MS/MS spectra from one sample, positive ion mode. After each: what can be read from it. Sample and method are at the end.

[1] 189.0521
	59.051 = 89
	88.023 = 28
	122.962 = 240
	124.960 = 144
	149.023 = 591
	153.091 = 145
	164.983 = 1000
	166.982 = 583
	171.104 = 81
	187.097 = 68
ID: No annotation. tR 5.0 min.

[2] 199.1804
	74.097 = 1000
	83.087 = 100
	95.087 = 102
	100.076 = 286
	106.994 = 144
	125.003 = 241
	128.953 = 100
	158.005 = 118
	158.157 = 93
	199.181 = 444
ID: Ion C11H23N2O+, likely [M+H]+ of C11H22N2O; structure open. Class: Organic carbonic acids and derivatives. tR 4.6 min.
Structure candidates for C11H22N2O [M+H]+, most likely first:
3-cyclohexyl-1,1-diethylurea, CCN(CC)C(=O)NC1CCCCC1: 36%
something else: 64%
Assigned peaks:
m/z 74.097 C4H12N+
m/z 83.087 C6H11+
m/z 100.076 C5H10NO+ (C6H13N lost)
m/z 199.181 C11H23N2O+ (precursor)

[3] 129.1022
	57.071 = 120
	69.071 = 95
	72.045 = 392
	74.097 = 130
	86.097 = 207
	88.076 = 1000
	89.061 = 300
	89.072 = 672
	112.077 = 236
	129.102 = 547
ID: Ion formula C6H13N2O+; adduct and structure open. tR 4.9 min.
Assigned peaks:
m/z 57.071 C4H9+ (C2H4N2O lost)
m/z 69.071 C5H9+ (CH4N2O lost)
m/z 72.045 C3H6NO+ (C3H7N lost)
m/z 74.097 C4H12N+ (C2HNO lost)
m/z 86.097 C5H12N+ (HNCO lost)
m/z 88.076 C4H10NO+ (C2H3N lost)
m/z 89.072 C3H9N2O+ (C3H4 lost)
m/z 112.077 C6H10NO+ (NH3 lost)
m/z 129.102 C6H13N2O+ (precursor)

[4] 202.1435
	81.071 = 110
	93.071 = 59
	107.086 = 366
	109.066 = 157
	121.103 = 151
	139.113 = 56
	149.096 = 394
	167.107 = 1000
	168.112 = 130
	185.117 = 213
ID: Ion C10H20NO3+, likely [M+NH4]+ of C10H16O3; structure open. Class: Lactones. tR 4.5 min.
Structure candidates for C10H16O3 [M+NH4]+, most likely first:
CC(=O)CCCCC1CCC(=O)O1 (in silico): 17%
CC(=O)CCC1CC(=O)OC1(C)C: 3%
6,6-dimethyl-5-(2-oxopropyl)oxan-2-one, CC(=O)CC1CCC(=O)OC1(C)C: 3%
something else: 77%
Assigned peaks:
m/z 81.071 C6H9+
m/z 93.071 C7H9+
m/z 107.086 C8H11+ (C2H9NO3 lost)
m/z 109.066 C7H9O+ (C3H11NO2 lost)
m/z 121.103 C9H13+ (CH7NO3 lost)
m/z 139.113 C9H15O+ (CH5NO2 lost)
m/z 149.096 C10H13O+ (2 H2O + NH3 lost)
m/z 167.107 C10H15O2+ (H2O + NH3 lost)
m/z 185.117 C10H17O3+ (NH3 lost)

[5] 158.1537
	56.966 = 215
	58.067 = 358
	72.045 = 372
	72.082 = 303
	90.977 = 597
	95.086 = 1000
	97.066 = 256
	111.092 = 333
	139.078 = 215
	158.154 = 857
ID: Ion C9H20NO+, likely [M+H]+ of C9H19NO; structure open. tR 4.7 min.
Assigned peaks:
m/z 58.067 C3H8N+
m/z 72.045 C3H6NO+ (C6H14 lost)
m/z 72.082 C4H10N+ (C5H10O lost)
m/z 95.086 C7H11+ (C2H9NO lost)
m/z 158.154 C9H20NO+ (precursor)

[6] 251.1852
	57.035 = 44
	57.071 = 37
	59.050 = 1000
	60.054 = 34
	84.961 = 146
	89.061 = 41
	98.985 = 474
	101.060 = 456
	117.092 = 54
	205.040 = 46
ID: Ion C12H27O5+, likely [M+H]+ of C12H26O5; structure open. tR 4.4 min.
Structure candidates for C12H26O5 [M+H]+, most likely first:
Tetrapropylene glycol, CC(O)COC(C)COC(C)COC(C)CO: 22%
CC(O)COC(C)COCC(C)OCC(C)O: 4%
something else: 74%
Assigned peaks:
m/z 57.035 C3H5O+
m/z 59.050 C3H7O+
m/z 89.061 C4H9O2+
m/z 101.060 C5H9O2+
m/z 117.092 C6H13O2+

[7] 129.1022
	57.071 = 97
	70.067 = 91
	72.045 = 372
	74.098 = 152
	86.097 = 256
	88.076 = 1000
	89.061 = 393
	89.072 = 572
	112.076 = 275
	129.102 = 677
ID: Ion formula C6H13N2O+; adduct and structure open. tR 4.4 min.
Assigned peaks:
m/z 57.071 C4H9+ (C2H4N2O lost)
m/z 70.067 C4H8N+ (C2H5NO lost)
m/z 72.045 C3H6NO+ (C3H7N lost)
m/z 74.098 C4H12N+ (C2HNO lost)
m/z 86.097 C5H12N+ (HNCO lost)
m/z 88.076 C4H10NO+ (C2H3N lost)
m/z 89.072 C3H9N2O+ (C3H4 lost)
m/z 112.076 C6H10NO+ (NH3 lost)
m/z 129.102 C6H13N2O+ (precursor)

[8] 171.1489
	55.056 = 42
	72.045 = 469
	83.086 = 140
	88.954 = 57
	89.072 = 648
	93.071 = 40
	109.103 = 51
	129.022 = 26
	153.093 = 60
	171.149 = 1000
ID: Ion C9H19N2O+, likely [M+H]+ of C9H18N2O; structure open. tR 4.6 min.
Structure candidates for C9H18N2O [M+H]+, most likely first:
3-Cyclohexyl-1,1-dimethylurea, CN(C)C(=O)NC1CCCCC1: 49%
something else: 51%
Assigned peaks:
m/z 55.056 C4H7+
m/z 72.045 C3H6NO+ (C6H13N lost)
m/z 83.086 C6H11+ (C3H8N2O lost)
m/z 89.072 C3H9N2O+ (C6H10 lost)
m/z 93.071 C7H9+ (C2H10N2O lost)
m/z 171.149 C9H19N2O+ (precursor)

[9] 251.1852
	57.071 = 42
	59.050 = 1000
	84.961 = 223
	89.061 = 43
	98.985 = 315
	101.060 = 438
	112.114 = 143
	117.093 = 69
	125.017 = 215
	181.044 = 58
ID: Ion C12H27O5+, likely [M+H]+ of C12H26O5; structure open. Class: Organooxygen compounds. tR 5.0 min.
Structure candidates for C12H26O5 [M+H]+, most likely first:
Tetrapropylene glycol, CC(O)COC(C)COC(C)COC(C)CO: 22%
CC(O)COC(C)COCC(C)OCC(C)O: 4%
something else: 74%
Assigned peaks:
m/z 57.071 C4H9+
m/z 59.050 C3H7O+
m/z 89.061 C4H9O2+
m/z 101.060 C5H9O2+
m/z 117.093 C6H13O2+

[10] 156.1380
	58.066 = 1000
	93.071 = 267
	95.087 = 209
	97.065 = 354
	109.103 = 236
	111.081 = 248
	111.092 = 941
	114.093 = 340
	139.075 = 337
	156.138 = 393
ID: Ion formula C9H18NO+; adduct and structure open. tR 4.5 min.
Assigned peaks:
m/z 93.071 C7H9+ (C2H9NO lost)
m/z 95.087 C7H11+ (C2H7NO lost)
m/z 97.065 C6H9O+ (C3H9N lost)
m/z 109.103 C8H13+ (CH5NO lost)
m/z 111.081 C7H11O+ (C2H7N lost)
m/z 156.138 C9H18NO+ (precursor)

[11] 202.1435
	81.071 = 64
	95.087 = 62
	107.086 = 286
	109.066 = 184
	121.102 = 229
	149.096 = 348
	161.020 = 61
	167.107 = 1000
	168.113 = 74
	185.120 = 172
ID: Ion C10H20NO3+, likely [M+NH4]+ of C10H16O3; structure open. Class: Lactones. tR 4.7 min.
Structure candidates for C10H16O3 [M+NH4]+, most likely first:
CC(=O)CCCCC1CCC(=O)O1 (in silico): 17%
CC(=O)CCC1CC(=O)OC1(C)C: 3%
6,6-dimethyl-5-(2-oxopropyl)oxan-2-one, CC(=O)CC1CCC(=O)OC1(C)C: 3%
something else: 77%
Assigned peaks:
m/z 81.071 C6H9+
m/z 95.087 C7H11+
m/z 107.086 C8H11+ (C2H9NO3 lost)
m/z 109.066 C7H9O+ (C3H11NO2 lost)
m/z 121.102 C9H13+ (CH7NO3 lost)
m/z 149.096 C10H13O+ (2 H2O + NH3 lost)
m/z 167.107 C10H15O2+ (H2O + NH3 lost)

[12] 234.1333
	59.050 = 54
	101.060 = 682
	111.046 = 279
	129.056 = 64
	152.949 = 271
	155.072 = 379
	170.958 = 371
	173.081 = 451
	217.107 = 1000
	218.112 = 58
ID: Ion formula C10H20NO5+; adduct and structure open. tR 4.9 min.
Assigned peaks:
m/z 59.050 C3H7O+
m/z 101.060 C5H9O2+
m/z 111.046 C6H7O2+
m/z 129.056 C6H9O3+
m/z 173.081 C8H13O4+ (C2H7NO lost)
m/z 217.107 C10H17O5+ (NH3 lost)

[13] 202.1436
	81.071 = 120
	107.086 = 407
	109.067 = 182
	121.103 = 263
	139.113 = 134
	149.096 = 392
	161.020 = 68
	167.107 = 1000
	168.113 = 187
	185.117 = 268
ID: Ion C10H20NO3+, likely [M+NH4]+ of C10H16O3; structure open. Class: Lactones. tR 4.9 min.
Structure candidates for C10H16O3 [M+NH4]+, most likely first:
CC(=O)CCCCC1CCC(=O)O1 (in silico): 17%
CC(=O)CCC1CC(=O)OC1(C)C: 3%
6,6-dimethyl-5-(2-oxopropyl)oxan-2-one, CC(=O)CC1CCC(=O)OC1(C)C: 3%
something else: 77%
Assigned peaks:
m/z 81.071 C6H9+
m/z 107.086 C8H11+ (C2H9NO3 lost)
m/z 109.067 C7H9O+ (C3H11NO2 lost)
m/z 121.103 C9H13+ (CH7NO3 lost)
m/z 139.113 C9H15O+ (CH5NO2 lost)
m/z 149.096 C10H13O+ (2 H2O + NH3 lost)
m/z 167.107 C10H15O2+ (H2O + NH3 lost)
m/z 185.117 C10H17O3+ (NH3 lost)

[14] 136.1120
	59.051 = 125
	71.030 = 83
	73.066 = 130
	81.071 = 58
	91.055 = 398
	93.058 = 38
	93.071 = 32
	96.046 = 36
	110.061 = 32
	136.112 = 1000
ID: Ion formula C9H14N+; adduct and structure open. tR 4.6 min.
Assigned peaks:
m/z 81.071 C6H9+ (C3H5N lost)
m/z 91.055 C7H7+ (C2H7N lost)
m/z 93.071 C7H9+ (C2H5N lost)
m/z 136.112 C9H14N+ (precursor)

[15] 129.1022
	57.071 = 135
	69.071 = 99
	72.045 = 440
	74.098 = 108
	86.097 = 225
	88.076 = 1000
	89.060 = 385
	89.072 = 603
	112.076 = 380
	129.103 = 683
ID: Ion formula C6H13N2O+; adduct and structure open. tR 4.8 min.
Assigned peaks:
m/z 57.071 C4H9+ (C2H4N2O lost)
m/z 69.071 C5H9+ (CH4N2O lost)
m/z 72.045 C3H6NO+ (C3H7N lost)
m/z 74.098 C4H12N+ (C2HNO lost)
m/z 86.097 C5H12N+ (HNCO lost)
m/z 88.076 C4H10NO+ (C2H3N lost)
m/z 89.072 C3H9N2O+ (C3H4 lost)
m/z 112.076 C6H10NO+ (NH3 lost)
m/z 129.103 C6H13N2O+ (precursor)

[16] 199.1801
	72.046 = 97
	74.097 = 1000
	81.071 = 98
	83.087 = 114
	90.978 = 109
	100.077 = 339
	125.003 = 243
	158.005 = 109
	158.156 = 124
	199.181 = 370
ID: Ion C11H23N2O+, likely [M+H]+ of C11H22N2O; structure open. Class: Organic carbonic acids and derivatives. tR 5.0 min.
Structure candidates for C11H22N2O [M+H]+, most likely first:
3-cyclohexyl-1,1-diethylurea, CCN(CC)C(=O)NC1CCCCC1: 36%
something else: 64%
Assigned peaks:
m/z 72.046 C3H6NO+
m/z 74.097 C4H12N+
m/z 81.071 C6H9+
m/z 83.087 C6H11+
m/z 100.077 C5H10NO+ (C6H13N lost)
m/z 199.181 C11H23N2O+ (precursor)

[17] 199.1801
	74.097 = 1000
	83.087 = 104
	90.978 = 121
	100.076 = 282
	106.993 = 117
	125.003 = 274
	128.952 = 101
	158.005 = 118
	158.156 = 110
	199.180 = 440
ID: Ion C11H23N2O+, likely [M+H]+ of C11H22N2O; structure open. Class: Organic carbonic acids and derivatives. tR 4.8 min.
Structure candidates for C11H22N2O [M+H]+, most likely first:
3-cyclohexyl-1,1-diethylurea, CCN(CC)C(=O)NC1CCCCC1: 36%
something else: 64%
Assigned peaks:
m/z 74.097 C4H12N+
m/z 83.087 C6H11+
m/z 100.076 C5H10NO+ (C6H13N lost)
m/z 199.180 C11H23N2O+ (precursor)

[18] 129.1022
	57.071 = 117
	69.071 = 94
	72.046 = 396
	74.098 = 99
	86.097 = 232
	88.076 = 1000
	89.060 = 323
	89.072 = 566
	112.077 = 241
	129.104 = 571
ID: Ion formula C6H13N2O+; adduct and structure open. tR 4.6 min.
Assigned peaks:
m/z 57.071 C4H9+ (C2H4N2O lost)
m/z 69.071 C5H9+ (CH4N2O lost)
m/z 72.046 C3H6NO+ (C3H7N lost)
m/z 74.098 C4H12N+ (C2HNO lost)
m/z 86.097 C5H12N+ (HNCO lost)
m/z 88.076 C4H10NO+ (C2H3N lost)
m/z 89.072 C3H9N2O+ (C3H4 lost)
m/z 112.077 C6H10NO+ (NH3 lost)
m/z 129.104 C6H13N2O+ (precursor)

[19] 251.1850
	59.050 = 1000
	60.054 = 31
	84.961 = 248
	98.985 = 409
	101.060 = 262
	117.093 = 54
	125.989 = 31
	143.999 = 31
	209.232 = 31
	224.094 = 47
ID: Ion C12H27O5+, likely [M+H]+ of C12H26O5; structure open. Class: Organooxygen compounds. tR 4.8 min.
Structure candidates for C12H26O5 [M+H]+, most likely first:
Tetrapropylene glycol, CC(O)COC(C)COC(C)COC(C)CO: 22%
CC(O)COC(C)COCC(C)OCC(C)O: 4%
something else: 74%
Assigned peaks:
m/z 59.050 C3H7O+
m/z 101.060 C5H9O2+
m/z 117.093 C6H13O2+

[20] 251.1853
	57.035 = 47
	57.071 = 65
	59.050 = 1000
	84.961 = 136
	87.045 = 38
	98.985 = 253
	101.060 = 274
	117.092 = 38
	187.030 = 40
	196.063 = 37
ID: Ion C12H27O5+, likely [M+H]+ of C12H26O5; structure open. Class: Organooxygen compounds. tR 4.6 min.
Structure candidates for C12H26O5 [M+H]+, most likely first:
Tetrapropylene glycol, CC(O)COC(C)COC(C)COC(C)CO: 22%
CC(O)COC(C)COCC(C)OCC(C)O: 4%
something else: 74%
Assigned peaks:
m/z 57.035 C3H5O+
m/z 57.071 C4H9+
m/z 59.050 C3H7O+
m/z 101.060 C5H9O2+

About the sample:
Study organism: Law enforcement seizures, Powder
Preparation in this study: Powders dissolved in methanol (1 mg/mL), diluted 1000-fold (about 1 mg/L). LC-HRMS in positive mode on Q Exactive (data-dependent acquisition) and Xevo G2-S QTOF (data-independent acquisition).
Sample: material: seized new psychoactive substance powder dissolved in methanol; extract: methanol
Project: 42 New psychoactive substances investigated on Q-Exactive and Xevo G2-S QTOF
